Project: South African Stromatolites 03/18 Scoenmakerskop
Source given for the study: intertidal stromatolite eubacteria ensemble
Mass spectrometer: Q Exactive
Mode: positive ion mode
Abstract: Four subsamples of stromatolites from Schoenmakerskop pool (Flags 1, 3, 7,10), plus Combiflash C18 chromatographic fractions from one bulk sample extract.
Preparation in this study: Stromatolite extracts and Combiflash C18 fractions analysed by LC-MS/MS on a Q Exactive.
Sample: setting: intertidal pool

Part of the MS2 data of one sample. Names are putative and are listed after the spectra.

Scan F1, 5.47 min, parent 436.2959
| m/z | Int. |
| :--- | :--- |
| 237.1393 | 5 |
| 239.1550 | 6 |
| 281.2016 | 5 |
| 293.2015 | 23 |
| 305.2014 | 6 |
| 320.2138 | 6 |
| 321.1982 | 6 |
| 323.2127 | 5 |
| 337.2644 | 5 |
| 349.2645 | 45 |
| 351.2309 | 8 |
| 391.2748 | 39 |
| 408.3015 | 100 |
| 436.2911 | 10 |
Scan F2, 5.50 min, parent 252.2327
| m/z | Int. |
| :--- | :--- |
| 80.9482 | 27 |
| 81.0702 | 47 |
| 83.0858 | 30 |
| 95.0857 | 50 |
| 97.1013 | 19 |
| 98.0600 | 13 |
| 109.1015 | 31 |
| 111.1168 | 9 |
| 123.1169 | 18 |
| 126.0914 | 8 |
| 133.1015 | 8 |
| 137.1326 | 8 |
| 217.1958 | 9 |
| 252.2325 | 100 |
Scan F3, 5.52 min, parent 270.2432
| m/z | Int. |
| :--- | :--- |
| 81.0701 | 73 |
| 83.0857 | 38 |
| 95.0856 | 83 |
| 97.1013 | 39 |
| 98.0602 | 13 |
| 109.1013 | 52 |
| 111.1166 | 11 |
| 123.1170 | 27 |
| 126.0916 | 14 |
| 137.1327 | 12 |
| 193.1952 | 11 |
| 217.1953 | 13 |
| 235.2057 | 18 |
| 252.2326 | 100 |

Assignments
F1 (436.2959): Ion C27H38N3O2+, likely [M+H]+ of C27H37N3O2; structure open. Confidence 0.99.
Possible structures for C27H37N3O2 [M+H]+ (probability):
  8% C=CC1(C)CCC(C)(C(C)C)c2cc3c4c(c[nH]c4c21)CC(=O)NC(=O)C(C(C)C)N3C
  5% C=CC1(C)C=CC(C)(C(C)C)c2cc3c4c(c[nH]c4c21)CC(CO)N=C(O)C(C(C)C)N3 (in silico)
  4% C=CC1(C)C=CC(C)(C(C)C)c2c1cc1c3c(c[nH]c23)CC(CO)N=C(O)C(C(C)C)N1 (in silico)
  83% none of these
Assigned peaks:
  m/z 436.2911 C27H38N3O2+ precursor
  m/z 408.3015 C26H38N3O+
  m/z 391.2748 C26H35N2O+
  m/z 349.2645 C24H33N2+
  m/z 337.2644 C23H33N2+
  m/z 323.2127 C21H27N2O+
  m/z 305.2014 C21H25N2+
  m/z 293.2015 C20H25N2+
  m/z 281.2016 C19H25N2+
  m/z 239.1550 C16H19N2+
  m/z 237.1393 C16H17N2+
F2 (252.2327): Ion formula C16H30NO+; adduct and structure open. Confidence 1.00. May be an in-source fragment of F3.
Assigned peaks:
  m/z 252.2325 C16H30NO+ precursor
  m/z 217.1958 C16H25+
  m/z 137.1326 C10H17+
  m/z 133.1015 C10H13+
  m/z 126.0914 C7H12NO+
  m/z 123.1169 C9H15+
  m/z 111.1168 C8H15+
  m/z 109.1015 C8H13+
  m/z 98.0600 C5H8NO+
  m/z 97.1013 C7H13+
  m/z 95.0857 C7H11+
  m/z 83.0858 C6H11+
  m/z 81.0702 C6H9+
F3 (270.2432): Ion formula C16H32NO2+; adduct and structure open. Confidence 0.99.
Assigned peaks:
  m/z 252.2326 C16H30NO+
  m/z 235.2057 C16H27O+
  m/z 217.1953 C16H25+
  m/z 193.1952 C14H25+
  m/z 137.1327 C10H17+
  m/z 126.0916 C7H12NO+
  m/z 123.1170 C9H15+
  m/z 111.1166 C8H15+
  m/z 109.1013 C8H13+
  m/z 98.0602 C5H8NO+
  m/z 97.1013 C7H13+
  m/z 95.0856 C7H11+
  m/z 83.0857 C6H11+
  m/z 81.0701 C6H9+
